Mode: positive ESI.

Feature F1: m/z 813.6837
pic 184.0739 / 100 [C5H15NO4P+]; pic 86.0972 / 28 [C5H12N+]; pic 125.0003 / 20 [C2H6O4P+]
pic 60.0817 / 6 [C3H10N+]
Annotation: Level 3: SM 42:2;O2 | C47H93N2O6P | [M+H]+. RT 3.1 min.

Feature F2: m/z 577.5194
pic 577.5194 / 100 [precursor]; pic 57.0708 / 34 [C4H9+]; pic 95.0862 / 32 [C7H11+]
pic 81.0706 / 31 [C6H9+]; pic 67.0551 / 29 [C5H7+]; pic 69.0707 / 27 [C5H9+]
pic 83.0863 / 23 [C6H11+]; pic 71.0863 / 22 [C5H11+]; pic 55.0551 / 20 [C4H7+]
pic 109.1018 / 16 [C8H13+]; pic 97.1018 / 11 [C7H13+]; pic 85.1018 / 11 [C6H13+]
pic 93.0705 / 10 [C7H9+]; pic 79.0550 / 8 [C6H7+]; pic 121.1019 / 7 [C9H13+]
pic 265.2528 / 7; pic 107.0864 / 6 [C8H11+]; pic 123.1172 / 5 [C9H15+]
Annotation: Best ion formula, uncertain: C37H69O4+. RT 3.2 min.

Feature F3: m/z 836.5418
pic 651.5364 / 100; pic 184.0740 / 53; pic 91.0550 / 32 [C7H7+]
pic 81.0707 / 22 [C6H9+]; pic 67.0551 / 22 [C5H7+]; pic 86.0972 / 21
pic 79.0551 / 19 [C6H7+]; pic 95.0863 / 19 [C7H11+]; pic 93.0706 / 16 [C7H9+]
pic 105.0705 / 15 [C8H9+]; pic 71.0864 / 14 [C5H11+]; pic 125.0005 / 11
pic 131.0862 / 9 [C10H11+]; pic 117.0703 / 9 [C9H9+]; pic 85.1020 / 8 [C6H13+]
pic 119.0862 / 8 [C9H11+]; pic 341.3058 / 8 [C21H41O3+]; pic 88.0401 / 8 [C3H6NO2+]
Annotation: phosphatidylserine; PS 40:6; C46H78NO10P; [M+H]+. Only the total of carbons and double bonds is known. RT 3.1 min.

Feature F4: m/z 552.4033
pic 184.0739 / 100 [C5H15NO4P+]; pic 104.1076 / 99 [C5H14NO+]; pic 86.0971 / 50 [C5H12N+]
pic 552.4034 / 42 [precursor]; pic 125.0003 / 29 [C2H6O4P+]; pic 60.0817 / 17 [C3H10N+]
pic 367.3214 / 13 [C23H43O3+]; pic 98.9849 / 9 [H4O4P+]; pic 88.0400 / 8 [C3H6NO2+]
pic 534.3942 / 8 [C28H57NO6P+]; pic 57.0708 / 8 [C4H9+]; pic 71.0738 / 6
pic 71.0863 / 6 [C5H11+]; pic 95.0862 / 5 [C7H11+]; pic 81.0706 / 4 [C6H9+]
pic 155.0107 / 4 [C3H8O5P+]; pic 67.0550 / 4 [C5H7+]; pic 69.0707 / 4 [C5H9+]
Annotation: [M+H]+ of LPC 20:0, C28H58NO7P (rule-based lipid annotation). RT 3.1 min.

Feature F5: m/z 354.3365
pic 69.0707 / 100 [C5H9+]; pic 81.0706 / 96 [C6H9+]; pic 83.0863 / 81 [C6H11+]
pic 95.0862 / 79 [C7H11+]; pic 97.1018 / 75 [C7H13+]; pic 55.0551 / 74 [C4H7+]
pic 67.0551 / 65 [C5H7+]; pic 319.3001 / 63 [C22H39O+]; pic 57.0708 / 56 [C4H9+]
pic 354.3392 / 49 [precursor]; pic 71.0863 / 49 [C5H11+]; pic 336.3274 / 45 [C22H42NO+]
pic 308.2955 / 38 [C20H38NO+]; pic 111.1174 / 37 [C8H15+]; pic 109.1017 / 32 [C8H13+]
pic 85.0291 / 22 [C4H5O2+]; pic 70.0914 / 21; pic 121.1016 / 19 [C9H13+]
Annotation: Ion formula C22H44NO2+; adduct and structure open. RT 3.3 min.

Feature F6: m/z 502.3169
pic 133.1017 / 100 [C10H13+]; pic 149.0966 / 29 [C10H13O+]; pic 91.0549 / 24 [C7H7+]
pic 171.1021 / 17 [C9H15O3+]; pic 189.1128 / 16 [C9H17O4+]; pic 57.0708 / 11
pic 111.0810 / 10; pic 85.0655 / 9 [C5H9O+]; pic 81.0707 / 9
pic 153.0914 / 8 [C9H13O2+]; pic 127.0759 / 8; pic 79.0550 / 7 [C6H7+]
pic 69.0707 / 6; pic 105.0705 / 5 [C8H9+]; pic 69.0343 / 5
pic 55.0551 / 5; pic 57.0344 / 5; pic 85.0291 / 5
Annotation: Level 3: C29H40O6 | [M+NH4]+ | CCCc1ccc(C2OC(C(O)CO)C3OC(c4ccc(CCC)cc4)OC(CCC)C3O2)cc1 or isomer. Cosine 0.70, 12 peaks. RT 3.2 min.

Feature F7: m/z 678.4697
pic 184.0739 / 100 [C5H15NO4P+]; pic 86.0972 / 30 [C5H12N+]; pic 125.0003 / 21 [C2H6O4P+]
pic 60.0817 / 6 [C3H10N+]; pic 678.4745 / 5 [precursor]
Annotation: Ion formula C35H69NO9P+; adduct and structure open. RT 3.2 min.

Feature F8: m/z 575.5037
pic 575.5047 / 100 [precursor]; pic 81.0707 / 58 [C6H9+]; pic 67.0551 / 49 [C5H7+]
pic 95.0862 / 41 [C7H11+]; pic 57.0708 / 31 [C4H9+]; pic 71.0864 / 19 [C5H11+]
pic 69.0708 / 17 [C5H9+]; pic 109.1018 / 16 [C8H13+]; pic 55.0551 / 15 [C4H7+]
pic 83.0863 / 14 [C6H11+]; pic 79.0551 / 13 [C6H7+]; pic 93.0706 / 12 [C7H9+]
pic 85.1020 / 9 [C6H13+]; pic 91.0549 / 7 [C7H7+]; pic 123.1173 / 7 [C9H15+]
pic 97.1020 / 6 [C7H13+]; pic 107.0859 / 6 [C8H11+]; pic 239.2370 / 5
Annotation: C37H67O4+; most likely C37H68O5 as [M+H-H2O]+. No structure assigned. RT 3.2 min.

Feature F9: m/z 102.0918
pic 102.0920 / 100 [precursor]; pic 74.0609 / 32 [C3H8NO+]; pic 85.0292 / 18
pic 74.0972 / 6 [C4H12N+]; pic 56.0504 / 6 [C3H6N+]; pic 60.0453 / 5 [C2H6NO+]
pic 58.0661 / 4 [C3H8N+]; pic 84.0452 / 3; pic 57.0708 / 2 [C4H9+]
pic 57.0344 / 1 [C3H5O+]; pic 72.0817 / 1 [C4H10N+]; pic 59.0613 / 1
pic 87.0686 / 1
Annotation: Ion formula C5H12NO+; adduct and structure open. RT 3.4 min.

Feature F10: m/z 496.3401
pic 184.0740 / 100 [C5H15NO4P+]; pic 104.1077 / 85 [C5H14NO+]; pic 86.0972 / 45 [C5H12N+]
pic 496.3411 / 42 [precursor]; pic 125.0004 / 24 [C2H6O4P+]; pic 60.0817 / 14 [C3H10N+]
pic 89.0604 / 13; pic 283.1758 / 9; pic 478.3297 / 8
pic 133.0864 / 7; pic 57.0708 / 5 [C4H9+]; pic 71.0864 / 5 [C5H11+]
pic 71.0737 / 4
Annotation: LPC 16:0, C24H50NO7P, [M+H]+; lysophosphatidylcholine by its class-specific fragments. RT 3.2 min.

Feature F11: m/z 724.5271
pic 361.2743 / 100 [C23H37O3+]; pic 67.0551 / 40 [C5H7+]; pic 364.2618 / 33 [C18H39NO4P+]
pic 91.0550 / 32 [C7H7+]; pic 79.0550 / 31 [C6H7+]; pic 93.0705 / 30 [C7H9+]
pic 81.0706 / 29 [C6H9+]; pic 184.0738 / 28 [C5H15NO4P+]; pic 95.0863 / 27 [C7H11+]
pic 105.0705 / 20 [C8H9+]; pic 119.0861 / 17 [C9H11+]; pic 69.0706 / 15 [C5H9+]
pic 86.0971 / 13 [C5H12N+]; pic 55.0552 / 13 [C4H7+]; pic 107.0860 / 11 [C8H11+]
pic 266.2848 / 11 [C18H36N+]; pic 57.0707 / 10 [C4H9+]; pic 121.1017 / 9 [C9H13+]
Annotation: Ion formula C41H75NO7P+; adduct and structure open. RT 3.2 min.

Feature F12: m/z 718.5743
pic 184.0739 / 100 [C5H15NO4P+]; pic 86.0971 / 32 [C5H12N+]; pic 125.0003 / 22 [C2H6O4P+]
pic 577.5196 / 15; pic 60.0817 / 6 [C3H10N+]
Annotation: ether phosphatidylcholine; PC O-32:1; C40H80NO7P; [M+H]+. RT 3.3 min.

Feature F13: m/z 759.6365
pic 184.0739 / 100 [C5H15NO4P+]; pic 86.0972 / 27 [C5H12N+]; pic 125.0003 / 20 [C2H6O4P+]
pic 60.0817 / 6 [C3H10N+]
Annotation: SM 38:1;O2, C43H87N2O6P, [M+H]+; sphingomyelin by its class-specific fragments. Only the total of carbons and double bonds is known. RT 3.2 min.

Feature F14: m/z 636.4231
pic 184.0740 / 100 [C5H15NO4P+]; pic 86.0972 / 31 [C5H12N+]; pic 125.0004 / 20 [C2H6O4P+]
pic 636.4277 / 6 [precursor]; pic 60.0817 / 6 [C3H10N+]
Annotation: Ion formula C32H63NO9P+; adduct and structure open. RT 3.1 min.

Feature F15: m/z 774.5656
pic 184.0739 / 100 [C5H15NO4P+]; pic 86.0971 / 29 [C5H12N+]; pic 125.0003 / 20 [C2H6O4P+]
pic 60.0817 / 6 [C3H10N+]
Annotation: Ion formula C42H81NO9P+; adduct and structure open. RT 3.4 min.

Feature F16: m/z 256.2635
pic 256.2641 / 100 [precursor]; pic 88.0765 / 16 [C4H10NO+]; pic 57.0708 / 10 [C4H9+]
pic 102.0921 / 9 [C5H12NO+]; pic 60.0453 / 7; pic 74.0609 / 4 [C3H8NO+]
pic 71.0863 / 4 [C5H11+]; pic 69.0707 / 2 [C5H9+]; pic 55.0552 / 2 [C4H7+]
pic 116.1077 / 2 [C6H14NO+]; pic 83.0862 / 2 [C6H11+]; pic 85.1018 / 1 [C6H13+]
pic 95.0861 / 1 [C7H11+]; pic 81.0707 / 1 [C6H9+]; pic 67.0551 / 1 [C5H7+]
pic 71.0499 / 1 [C4H7O+]; pic 97.1017 / 1 [C7H13+]; pic 130.1232 / 1 [C7H16NO+]
Annotation: Neutral formula C16H33NO ([M+H]+); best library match Palmitamide, SMILES O=C(N)CCCCCCCCCCCCCCC. Lipid shorthand: FA 16:0 amide. Chain, branch and double-bond positions are not determined. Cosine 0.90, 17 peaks. RT 3.2 min.

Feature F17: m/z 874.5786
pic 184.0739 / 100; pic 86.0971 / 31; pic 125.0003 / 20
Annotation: Unassigned. RT 3.3 min.

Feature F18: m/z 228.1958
pic 95.0862 / 100 [C7H11+]; pic 109.1018 / 56 [C8H13+]; pic 67.0551 / 52 [C5H7+]
pic 81.0707 / 46 [C6H9+]; pic 175.1487 / 45 [C13H19+]; pic 83.0863 / 34 [C6H11+]
pic 55.0552 / 31 [C4H7+]; pic 193.1595 / 29 [C13H21O+]; pic 69.0707 / 20 [C5H9+]
pic 97.1018 / 20 [C7H13+]; pic 228.1967 / 18 [precursor]; pic 119.0862 / 11 [C9H11+]
pic 93.0706 / 11 [C7H9+]; pic 133.1017 / 11 [C10H13+]; pic 211.1696 / 11 [C13H23O2+]
pic 79.0550 / 8 [C6H7+]; pic 111.0811 / 7 [C7H11O+]; pic 147.1172 / 7 [C11H15+]
Annotation: Ion formula C13H26NO2+; adduct and structure open. RT 3.3 min.

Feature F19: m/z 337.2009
pic 149.0965 / 100 [C10H13O+]; pic 81.0707 / 49 [C6H9+]; pic 67.0551 / 37 [C5H7+]
pic 111.0810 / 31 [C7H11O+]; pic 171.1023 / 28 [C9H15O3+]; pic 133.1018 / 26 [C10H13+]
pic 55.0552 / 25 [C4H7+]; pic 69.0707 / 25 [C5H9+]; pic 95.0862 / 24 [C7H11+]
pic 79.0550 / 23 [C6H7+]; pic 85.0654 / 20 [C5H9O+]; pic 93.0704 / 20 [C7H9+]
pic 57.0708 / 19 [C4H9+]; pic 153.0912 / 19 [C9H13O2+]; pic 91.0551 / 16 [C7H7+]
pic 109.0655 / 15 [C7H9O+]; pic 57.0344 / 15 [C3H5O+]; pic 69.0344 / 12 [C4H5O+]
Annotation: C19H29O5+; most likely C19H28O5 as [M+H]+. No structure assigned. RT 3.2 min.

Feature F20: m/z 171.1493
pic 171.1497 / 100 [precursor]; pic 89.0717 / 72 [C3H9N2O+]; pic 72.0452 / 69 [C3H6NO+]
pic 83.0863 / 20 [C6H11+]; pic 84.0451 / 20 [C4H6NO+]; pic 130.0505 / 18
pic 55.0551 / 14 [C4H7+]; pic 69.0707 / 5 [C5H9+]; pic 107.0861 / 3 [C8H11+]
Annotation: C9H19N2O+; most likely C9H18N2O as [M+H]+. No structure assigned. RT 3.1 min.

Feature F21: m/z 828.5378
pic 184.0739 / 100; pic 86.0971 / 36 [C5H12N+]; pic 125.0003 / 24
pic 60.0817 / 7 [C3H10N+]; pic 71.0737 / 4
Annotation: Ion formula C42H80NNaO11P+; adduct and structure open. This ion alone may not settle the call. RT 3.2 min.

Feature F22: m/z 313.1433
pic 91.0550 / 100 [C7H7+]; pic 149.0238 / 36 [C8H5O3+]; pic 57.0708 / 7 [C4H9+]
pic 71.0863 / 4 [C5H11+]
Annotation: Ion formula C19H21O4+; adduct and structure open. Possibly formed in the source. RT 3.1 min.

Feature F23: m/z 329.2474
pic 329.2482 / 100 [precursor]; pic 81.0707 / 29 [C6H9+]; pic 93.0706 / 29 [C7H9+]
pic 67.0551 / 27 [C5H7+]; pic 91.0550 / 27 [C7H7+]; pic 131.0860 / 25 [C10H11+]
pic 119.0861 / 24 [C9H11+]; pic 95.0862 / 23 [C7H11+]; pic 105.0705 / 21 [C8H9+]
pic 133.1017 / 21 [C10H13+]; pic 79.0550 / 21 [C6H7+]; pic 145.1016 / 20 [C11H13+]
pic 107.0862 / 19 [C8H11+]; pic 121.1017 / 19 [C9H13+]; pic 117.0704 / 16 [C9H9+]
pic 147.1171 / 14 [C11H15+]; pic 109.1018 / 12 [C8H13+]; pic 173.1329 / 11 [C13H17+]
Annotation: Ion formula C22H33O2+; adduct and structure open. RT 3.2 min.

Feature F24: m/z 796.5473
pic 184.0739 / 100; pic 86.0972 / 33 [C5H12N+]; pic 125.0003 / 21
pic 655.5695 / 6 [C41H76NaO4+]; pic 60.0817 / 6 [C3H10N+]
Annotation: Ion formula C42H80NNaO9P+; adduct and structure open. This ion alone may not settle the call. RT 3.4 min.

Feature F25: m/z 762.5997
pic 184.0739 / 100 [C5H15NO4P+]; pic 86.0972 / 29 [C5H12N+]; pic 125.0003 / 19 [C2H6O4P+]
pic 60.0817 / 5 [C3H10N+]; pic 577.5206 / 5 [C37H69O4+]
Annotation: Lipid: PC 34:0 (C42H84NO8P, [M+H]+). RT 3.3 min.

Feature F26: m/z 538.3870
pic 184.0739 / 100 [C5H15NO4P+]; pic 104.1076 / 88 [C5H14NO+]; pic 86.0971 / 51 [C5H12N+]
pic 538.3889 / 41 [precursor]; pic 125.0003 / 27 [C2H6O4P+]; pic 60.0817 / 16 [C3H10N+]
pic 520.3773 / 7 [C27H55NO6P+]; pic 71.0737 / 6
Annotation: [M+H]+ of LPC 19:0, C27H56NO7P (rule-based lipid annotation). RT 3.1 min.

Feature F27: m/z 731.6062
pic 184.0739 / 100 [C5H15NO4P+]; pic 86.0972 / 28 [C5H12N+]; pic 125.0003 / 19 [C2H6O4P+]
pic 60.0817 / 6 [C3H10N+]
Annotation: Fragments are those of a sphingomyelin. Mass fits SM 36:1;O2, C41H83N2O6P, as [M+H]+. RT 3.4 min.

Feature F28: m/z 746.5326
pic 184.0739 / 100 [C5H15NO4P+]; pic 86.0971 / 29 [C5H12N+]; pic 125.0003 / 19 [C2H6O4P+]
pic 605.5521 / 7 [C39H73O4+]; pic 60.0817 / 6 [C3H10N+]
Annotation: Lipid PC 32:2;O (C40H76NO9P, [M+H]+); chains and positions are not fixed. RT 3.4 min.

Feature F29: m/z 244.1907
pic 163.1486 / 100 [C12H19+]; pic 83.0863 / 98 [C6H11+]; pic 226.1807 / 90 [C13H24NO2+]
pic 69.0707 / 77 [C5H9+]; pic 181.1594 / 77 [C12H21O+]; pic 55.0552 / 75 [C4H7+]
pic 81.0707 / 72 [C6H9+]; pic 97.1017 / 66 [C7H13+]; pic 95.0863 / 52 [C7H11+]
pic 57.0708 / 47 [C4H9+]; pic 107.0863 / 38 [C8H11+]; pic 121.1017 / 35 [C9H13+]
pic 244.1913 / 32 [precursor]; pic 67.0552 / 31 [C5H7+]; pic 62.0610 / 22 [C2H8NO+]
pic 71.0865 / 22 [C5H11+]; pic 93.0708 / 21 [C7H9+]; pic 97.0658 / 19 [C6H9O+]
Annotation: C13H26NO3+; most likely C13H25NO3 as [M+H]+. No structure assigned. RT 3.3 min.
Structure candidates for C13H25NO3 [M+H]+, most likely first: 13-amino-13-oxotridecanoic acid, NC(=O)CCCCCCCCCCCC(=O)O (in silico) 13% | other 87%

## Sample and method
Instrument: Q Exactive Plus
Method: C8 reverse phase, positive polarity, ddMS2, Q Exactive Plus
Run type: pooled QC
Dataset: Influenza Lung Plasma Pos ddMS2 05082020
